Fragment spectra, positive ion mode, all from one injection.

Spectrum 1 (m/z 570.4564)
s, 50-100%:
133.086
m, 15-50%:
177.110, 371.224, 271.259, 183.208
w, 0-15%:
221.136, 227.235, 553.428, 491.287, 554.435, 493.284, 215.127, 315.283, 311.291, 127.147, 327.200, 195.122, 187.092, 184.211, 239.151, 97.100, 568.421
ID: Likely formula C29H60O9 ([M+NH4]+, ion C29H64NO9+). Likely class: Organooxygen compounds. (p = 0.96). Observed at 9.1 min.
Candidates for C29H60O9 [M+NH4]+, with the chance of each: CCCCCCCCCCCCCOCCOCCOCCOCCOCCOCCOCCOCCO, p=28% | CC(C)CCCCCCCCCCOCCOCCOCCOCCOCCOCCOCCOCCO, p=10% | other, p=62%
Fragment ions: 553.428: C29H61O9+ | 371.224: C16H35O9+ | 327.200: C14H31O8+ | 311.291: C20H39O2+ | 227.235: C15H31O+ | 221.136: C10H21O5+ | 215.127: C11H19O4+ | 195.122: C8H19O5+ | 133.086: C6H13O3+ | 127.147: C9H19+ | 97.100: C7H13+

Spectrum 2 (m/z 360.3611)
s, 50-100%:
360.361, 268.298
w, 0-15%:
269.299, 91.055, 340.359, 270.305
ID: [M]+ of C25H46N: Cetalkonium, CCCCCCCCCCCCCCCC[N+](C)(C)Cc1ccccc1, or an isomer much like it. Likely class: Benzene and substituted derivatives. (p = 0.97). Observed at 9.1 min.
Candidates for C25H46N [M]+, with the chance of each: Cetalkonium, CCCCCCCCCCCCCCCC[N+](C)(C)Cc1ccccc1, p=97% | other, p=3%
Fragment ions: 360.361: precursor | 268.298: C18H38N+ | 91.055: C7H7+

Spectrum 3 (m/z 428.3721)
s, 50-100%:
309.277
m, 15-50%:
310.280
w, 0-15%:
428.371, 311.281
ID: The ion is C25H50NO4+. (p = 0.99). Observed at 8.3 min.
Fragment ions: 428.371: precursor | 309.277: C20H37O2+

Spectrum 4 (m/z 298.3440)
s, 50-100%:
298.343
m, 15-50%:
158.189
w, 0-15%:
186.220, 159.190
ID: The ion is C20H44N+. Likely class: Organonitrogen compounds. (p = 1.00). Observed at 8.1 min.
Fragment ions: 186.220: C12H28N+ | 158.189: C10H24N+

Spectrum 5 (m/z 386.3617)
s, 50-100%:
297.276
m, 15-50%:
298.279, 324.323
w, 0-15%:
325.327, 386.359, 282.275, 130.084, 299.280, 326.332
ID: The ion is C23H48NO3+. Likely class: Fatty Acyls. (p = 0.91). Observed at 8.6 min.
Fragment ions: 386.359: precursor | 324.323: C21H42NO+ | 297.276: C19H37O2+

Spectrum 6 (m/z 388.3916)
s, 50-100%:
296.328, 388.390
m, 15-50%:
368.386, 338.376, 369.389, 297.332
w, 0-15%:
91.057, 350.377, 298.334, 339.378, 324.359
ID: [M]+ of C27H50N: N-Benzyldimethylstearyl ammonium, CCCCCCCCCCCCCCCCCC[N+](C)(C)Cc1ccccc1, or an isomer much like it. Likely class: Benzene and substituted derivatives. (p = 0.99). Observed at 10.0 min.
Candidates for C27H50N [M]+, with the chance of each: N-Benzyldimethylstearyl ammonium, CCCCCCCCCCCCCCCCCC[N+](C)(C)Cc1ccccc1, p=99% | other, p=1%
Fragment ions: 388.390: precursor | 350.377: C24H48N+ | 338.376: C23H48N+ | 324.359: C22H46N+ | 296.328: C20H42N+

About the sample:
Study organism: Homo sapiens
Acquired on: maXis
Run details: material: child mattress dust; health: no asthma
Data set: Mattress Dust
Accession: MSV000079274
